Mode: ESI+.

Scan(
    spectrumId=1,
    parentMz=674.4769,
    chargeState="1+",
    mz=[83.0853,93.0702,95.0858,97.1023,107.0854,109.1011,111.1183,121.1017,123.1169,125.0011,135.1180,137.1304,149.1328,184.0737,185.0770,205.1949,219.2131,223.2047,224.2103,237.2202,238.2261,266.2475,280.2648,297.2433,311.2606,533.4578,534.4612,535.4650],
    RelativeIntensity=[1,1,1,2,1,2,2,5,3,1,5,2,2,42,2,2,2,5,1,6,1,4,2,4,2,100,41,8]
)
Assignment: Ion formula C36H69NO8P+; adduct and structure open. Eluted at 10.0 min.
Peak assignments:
- m/z 533.4578 C34H61O4+
- m/z 237.2202 C16H29O+
- m/z 223.2047 C15H27O+
- m/z 184.0737 C5H15NO4P+
- m/z 135.1180 C10H15+
- m/z 121.1017 C9H13+

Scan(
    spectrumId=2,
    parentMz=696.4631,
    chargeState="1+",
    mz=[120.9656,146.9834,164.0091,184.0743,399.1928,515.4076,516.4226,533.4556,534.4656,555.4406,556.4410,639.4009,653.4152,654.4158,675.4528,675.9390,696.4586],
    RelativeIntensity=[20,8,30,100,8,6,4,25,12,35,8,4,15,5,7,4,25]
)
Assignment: Ion formula C36H68NNaO8P+; adduct and structure open. This ion alone may not settle the call. Eluted at 10.0 min.
Peak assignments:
- m/z 696.4586 C36H68NNaO8P+ precursor
- m/z 653.4152 C34H63NaO8P+ loss of C2H5N
- m/z 164.0091 C2H8NNaO4P+

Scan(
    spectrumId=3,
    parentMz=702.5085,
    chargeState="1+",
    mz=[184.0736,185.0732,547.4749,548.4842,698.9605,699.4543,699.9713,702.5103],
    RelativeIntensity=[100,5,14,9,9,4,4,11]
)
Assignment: Fragments are those of a phosphatidylcholine. Mass fits PC 30:2, C38H72NO8P, as [M+H]+. Eluted at 10.5 min.
Peak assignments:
- m/z 702.5103 C38H73NO8P+ precursor
- m/z 548.4842 C31H67NO4P+
- m/z 547.4749 C35H63O4+
- m/z 184.0736 C5H15NO4P+

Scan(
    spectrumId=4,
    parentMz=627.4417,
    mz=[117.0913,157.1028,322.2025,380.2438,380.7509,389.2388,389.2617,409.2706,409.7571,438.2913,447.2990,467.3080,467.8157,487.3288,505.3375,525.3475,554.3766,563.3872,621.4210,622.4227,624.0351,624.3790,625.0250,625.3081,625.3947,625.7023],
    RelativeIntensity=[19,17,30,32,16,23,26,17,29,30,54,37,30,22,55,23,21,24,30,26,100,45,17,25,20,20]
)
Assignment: Unassigned. Eluted at 11.2 min.

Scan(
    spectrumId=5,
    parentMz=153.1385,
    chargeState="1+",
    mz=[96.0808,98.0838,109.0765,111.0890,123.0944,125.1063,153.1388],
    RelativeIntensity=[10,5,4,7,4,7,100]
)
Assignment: Ion formula C9H17N2+; adduct and structure open. Eluted at 13.2 min.
Peak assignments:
- m/z 153.1388 C9H17N2+ precursor
- m/z 125.1063 C7H13N2+ loss of C2H4
- m/z 109.0765 C6H9N2+ loss of C3H8
- m/z 96.0808 C6H10N+ loss of C3H7N

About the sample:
Source given for the study: food metagenome
MS platform: maXis
Material: food and beverage
Method: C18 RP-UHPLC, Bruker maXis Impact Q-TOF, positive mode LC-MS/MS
Extract: ethanol
Title: Global Foodomics dataset 3500
